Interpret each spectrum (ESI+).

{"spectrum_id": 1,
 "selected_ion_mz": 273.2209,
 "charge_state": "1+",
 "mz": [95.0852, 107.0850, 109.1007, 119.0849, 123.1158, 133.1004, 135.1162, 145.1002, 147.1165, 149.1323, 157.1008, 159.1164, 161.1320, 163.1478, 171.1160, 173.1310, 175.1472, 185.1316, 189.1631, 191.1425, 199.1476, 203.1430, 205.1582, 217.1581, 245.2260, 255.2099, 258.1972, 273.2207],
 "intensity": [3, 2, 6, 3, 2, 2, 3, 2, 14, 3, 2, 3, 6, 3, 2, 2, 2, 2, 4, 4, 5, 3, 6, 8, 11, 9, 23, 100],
 "ann": ["C7H11+", "C8H11+", "C8H13+", "C9H11+", "C9H15+", "C10H13+", "C10H15+", "C11H13+", "C11H15+", "C11H17+", "C12H13+", "C12H15+", "C12H17+", "C12H19+", "C13H15+", "", "C13H19+ loss of C6H10O", "C14H17+ loss of C5H12O", "C14H21+ loss of C5H8O", "C13H19O+ loss of C6H10", "C15H19+ loss of C4H10O", "C14H19O+ loss of C5H10", "C14H21O+ loss of C5H8", "C15H21O+ loss of C4H8", "C18H29+ loss of CO", "C19H27+ loss of H2O", "C18H26O+•", "precursor"]}
-> Ion formula C19H29O+; adduct and structure open. Estimated probability 1.00. Retention 20.7 min.

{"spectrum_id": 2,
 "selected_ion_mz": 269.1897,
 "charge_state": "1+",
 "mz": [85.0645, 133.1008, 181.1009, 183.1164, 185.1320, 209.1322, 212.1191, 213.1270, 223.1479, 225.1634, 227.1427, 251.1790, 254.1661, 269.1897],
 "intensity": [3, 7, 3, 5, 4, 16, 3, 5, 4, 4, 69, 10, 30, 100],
 "ann": ["C5H9O+", "C10H13+", "C14H13+ loss of C5H12O", "C14H15+ loss of C5H10O", "C14H17+ loss of C5H8O", "C16H17+ loss of C3H8O", "", "C15H17O+ loss of C4H8", "C17H19+ loss of C2H6O", "C17H21+ loss of C2H4O", "C16H19O+ loss of C3H6", "C19H23+ loss of H2O", "C18H22O+•", "precursor"]}
-> Ion formula C19H25O+; adduct and structure open. Estimated probability 1.00. Retention 19.8 min.

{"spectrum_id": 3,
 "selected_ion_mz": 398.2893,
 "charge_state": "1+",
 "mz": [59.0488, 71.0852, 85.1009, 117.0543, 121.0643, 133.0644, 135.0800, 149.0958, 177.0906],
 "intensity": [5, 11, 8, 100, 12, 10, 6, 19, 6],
 "ann": ["C3H7O+", "C5H11+", "C6H13+", "C5H9O3+", "C8H9O+", "C9H9O+", "C9H11O+", "C10H13O+", "C11H13O2+"]}
-> Ion formula C22H40NO5+; adduct and structure open. Estimated probability 1.00. Retention 20.6 min.

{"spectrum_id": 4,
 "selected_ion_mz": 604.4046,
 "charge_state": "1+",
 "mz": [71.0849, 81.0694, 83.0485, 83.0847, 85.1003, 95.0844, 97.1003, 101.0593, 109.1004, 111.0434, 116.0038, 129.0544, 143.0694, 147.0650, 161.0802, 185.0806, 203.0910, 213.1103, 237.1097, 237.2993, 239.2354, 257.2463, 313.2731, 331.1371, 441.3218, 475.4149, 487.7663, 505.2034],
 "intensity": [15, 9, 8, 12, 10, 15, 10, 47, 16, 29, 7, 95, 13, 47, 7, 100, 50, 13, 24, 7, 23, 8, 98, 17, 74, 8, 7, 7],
 "ann": ["C5H11+", "C6H9+", "C5H7O+", "C6H11+", "C6H13+", "C7H11+", "C7H13+", "C5H9O2+", "C8H13+", "C6H7O2+", "", "C6H9O3+", "C7H11O3+", "C6H11O4+", "C7H13O4+", "C9H13O4+", "C9H15O5+", "", "", "", "C16H31O+", "C16H33O2+", "C19H37O3+", "C15H23O8+", "C28H43NO3+•", "", "", ""]}
-> Ion formula C31H58NO10+; adduct and structure open. Estimated probability 0.94. Retention 21.0 min.

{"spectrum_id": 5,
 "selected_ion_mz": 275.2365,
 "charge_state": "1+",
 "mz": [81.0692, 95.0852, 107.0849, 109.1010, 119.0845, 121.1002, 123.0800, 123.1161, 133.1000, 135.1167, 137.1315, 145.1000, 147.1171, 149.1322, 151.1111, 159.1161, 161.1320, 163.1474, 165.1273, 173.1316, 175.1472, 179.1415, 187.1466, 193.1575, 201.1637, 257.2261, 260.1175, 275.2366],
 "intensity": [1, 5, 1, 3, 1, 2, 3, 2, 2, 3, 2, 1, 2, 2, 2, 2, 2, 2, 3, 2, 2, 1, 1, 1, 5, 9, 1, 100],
 "ann": ["C6H9+", "C7H11+", "C8H11+", "C8H13+", "C9H11+", "C9H13+", "C8H11O+", "C9H15+", "C10H13+", "C10H15+", "C10H17+", "C11H13+", "C11H15+", "C11H17+", "C10H15O+", "C12H15+", "C12H17+", "C12H19+", "C11H17O+", "C13H17+", "C13H19+", "", "", "C13H21O+ loss of C6H10", "C15H21+ loss of C4H10O", "C19H29+ loss of H2O", "", "precursor"]}
-> Ion formula C19H31O+; adduct and structure open. Estimated probability 1.00. Retention 21.1 min.

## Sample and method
Source given for the study: environmental samples
Mass spectrometer: Q Exactive
Preparation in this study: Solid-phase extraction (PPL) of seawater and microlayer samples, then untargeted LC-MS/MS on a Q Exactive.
Setting: seaspray mesocosm
Material: dissolved organic matter
Extract: solid-phase extraction (PPL)
Title: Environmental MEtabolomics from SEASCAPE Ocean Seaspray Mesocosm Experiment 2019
